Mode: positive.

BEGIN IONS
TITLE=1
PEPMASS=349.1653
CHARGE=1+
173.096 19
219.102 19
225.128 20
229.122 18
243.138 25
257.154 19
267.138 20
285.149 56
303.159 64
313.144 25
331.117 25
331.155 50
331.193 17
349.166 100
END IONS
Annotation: The ion is C19H25O6+. (p = 1.00). tR 343 s.
Peak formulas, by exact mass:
173.096 C12H13O+
219.102 C13H15O3+
225.128 C16H17O+
229.122 C15H17O2+
243.138 C16H19O2+
257.154 C17H21O2+
267.138 C18H19O2+
285.149 C18H21O3+
303.159 C18H23O4+
313.144 C19H21O4+
331.155 C19H23O5+
349.166 C19H25O6+ precursor

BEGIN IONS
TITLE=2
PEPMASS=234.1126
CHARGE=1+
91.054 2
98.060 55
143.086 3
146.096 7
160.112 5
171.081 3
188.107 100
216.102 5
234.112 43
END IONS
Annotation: Ion C13H16NO3+, likely [M+H]+ of C13H15NO3; structure open. (p = 0.87). tR 344 s.
Peak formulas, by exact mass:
98.060 C5H8NO+
146.096 C10H12N+
160.112 C11H14N+
188.107 C12H14NO+
216.102 C13H14NO2+
234.112 C13H16NO3+ precursor
Ranked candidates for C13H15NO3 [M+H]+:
2-(6-oxopiperidin-2-yl)-2-phenylacetic acid, O=C1CCCC(C(C(=O)O)c2ccccc2)N1 0.23
none of these 0.77

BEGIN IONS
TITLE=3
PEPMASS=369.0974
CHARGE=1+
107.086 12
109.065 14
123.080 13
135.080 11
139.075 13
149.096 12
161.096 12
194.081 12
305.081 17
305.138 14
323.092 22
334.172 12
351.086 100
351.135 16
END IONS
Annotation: The ion is C20H17O7+. (p = 0.95). tR 343 s.
Peak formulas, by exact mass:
107.086 C8H11+
109.065 C7H9O+
139.075 C8H11O2+
305.081 C19H13O4+
323.092 C19H15O5+
351.086 C20H15O6+

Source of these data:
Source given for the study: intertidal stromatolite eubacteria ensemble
Mass spectrometer: Q Exactive
Method: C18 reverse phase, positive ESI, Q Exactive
Material: pool water (dissolved organic matter)
Site: S4
Extract: methanol (100%)
Setting: stromatolite barrage pool
Data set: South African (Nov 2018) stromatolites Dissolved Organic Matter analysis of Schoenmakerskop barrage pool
